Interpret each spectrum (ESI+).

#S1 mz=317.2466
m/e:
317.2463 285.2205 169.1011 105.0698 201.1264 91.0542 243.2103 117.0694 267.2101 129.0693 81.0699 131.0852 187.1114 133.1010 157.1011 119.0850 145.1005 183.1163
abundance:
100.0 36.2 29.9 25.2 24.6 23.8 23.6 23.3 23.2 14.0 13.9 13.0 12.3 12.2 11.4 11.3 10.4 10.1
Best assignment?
Composition C21H33O2+; not identified further. Estimated probability 1.00. Retention 427 s.
Annotated peaks: 317.2463 = precursor | 285.2205 = C20H29O+ (loss of CH4O) | 267.2101 = C20H27+ (loss of CH6O2) | 243.2103 = C18H27+ (loss of C3H6O2) | 201.1264 = C14H17O+ | 187.1114 = C13H15O+ | 169.1011 = C13H13+ | 157.1011 = C12H13+ | 145.1005 = C11H13+ | 133.1010 = C10H13+ | 131.0852 = C10H11+ | 129.0693 = C10H9+ | 119.0850 = C9H11+ | 117.0694 = C9H9+ | 105.0698 = C8H9+ | 91.0542 = C7H7+ | 81.0699 = C6H9+

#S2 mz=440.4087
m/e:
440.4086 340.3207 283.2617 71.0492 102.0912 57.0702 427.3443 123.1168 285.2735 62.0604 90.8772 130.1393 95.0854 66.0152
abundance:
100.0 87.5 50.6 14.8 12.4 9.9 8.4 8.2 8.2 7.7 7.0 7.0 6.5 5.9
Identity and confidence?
Ion C27H54NO3+, likely [M+H]+ of C27H53NO3; structure open. Estimated probability 0.93. Retention 429 s.
Annotated peaks: 440.4086 = precursor | 340.3207 = C21H42NO2+ | 283.2617 = C18H35O2+ | 123.1168 = C9H15+ | 102.0912 = C5H12NO+ | 95.0854 = C7H11+ | 71.0492 = C4H7O+ | 62.0604 = C2H8NO+ | 57.0702 = C4H9+
Candidates for C27H53NO3 [M+H]+, with the chance of each: CCCCCCCCCCCCCCCC(=O)OCCN1C(C)(C)CC(O)CC1(C)C (in silico): 20% | none of these: 80%

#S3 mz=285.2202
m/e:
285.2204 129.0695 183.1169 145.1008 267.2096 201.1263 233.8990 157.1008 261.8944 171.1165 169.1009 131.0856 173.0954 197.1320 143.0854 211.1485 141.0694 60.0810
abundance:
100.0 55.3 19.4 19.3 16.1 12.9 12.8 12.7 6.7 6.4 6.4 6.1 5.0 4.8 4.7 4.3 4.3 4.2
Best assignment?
Composition C20H29O+; not identified further. Estimated probability 1.00. Retention 428 s.
Annotated peaks: 285.2204 = precursor | 267.2096 = C20H27+ (loss of H2O) | 211.1485 = C16H19+ (loss of C4H10O) | 201.1263 = C14H17O+ (loss of C6H12) | 197.1320 = C15H17+ (loss of C5H12O) | 183.1169 = C14H15+ | 173.0954 = C12H13O+ | 171.1165 = C13H15+ | 169.1009 = C13H13+ | 157.1008 = C12H13+ | 145.1008 = C11H13+ | 143.0854 = C11H11+ | 141.0694 = C11H9+ | 131.0856 = C10H11+ | 129.0695 = C10H9+

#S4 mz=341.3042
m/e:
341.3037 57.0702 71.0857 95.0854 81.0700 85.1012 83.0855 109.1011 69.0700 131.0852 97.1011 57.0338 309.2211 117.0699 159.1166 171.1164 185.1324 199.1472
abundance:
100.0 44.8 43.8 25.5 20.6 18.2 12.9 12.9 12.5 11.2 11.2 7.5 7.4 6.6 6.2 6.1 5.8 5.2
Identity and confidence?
Composition C21H41O3+; not identified further. Class: Glycerolipids. May be an in-source fragment. Estimated probability 1.00. Retention 430 s.
Annotated peaks: 341.3037 = precursor | 159.1166 = C12H15+ | 131.0852 = C10H11+ | 117.0699 = C9H9+ | 109.1011 = C8H13+ | 97.1011 = C7H13+ | 95.0854 = C7H11+ | 85.1012 = C6H13+ | 83.0855 = C6H11+ | 81.0700 = C6H9+ | 71.0857 = C5H11+ | 69.0700 = C5H9+ | 57.0702 = C4H9+ | 57.0338 = C3H5O+

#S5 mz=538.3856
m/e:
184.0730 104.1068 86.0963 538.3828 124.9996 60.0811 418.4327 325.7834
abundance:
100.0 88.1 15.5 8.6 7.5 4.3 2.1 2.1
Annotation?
Lipid: LPC 19:0 (C27H56NO7P, [M+H]+). Retention 430 s.
Annotated peaks: 538.3828 = precursor | 184.0730 = C5H15NO4P+ | 124.9996 = C2H6O4P+ | 104.1068 = C5H14NO+ | 86.0963 = C5H12N+ | 60.0811 = C3H10N+

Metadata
Species: Mus musculus
Acquired on: Q Exactive
Preparation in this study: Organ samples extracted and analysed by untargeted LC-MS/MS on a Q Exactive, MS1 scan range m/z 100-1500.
Sex: female
Material: lung
Project: ABX 3D Mouse Plates 22-28
Tags: 3DMouse
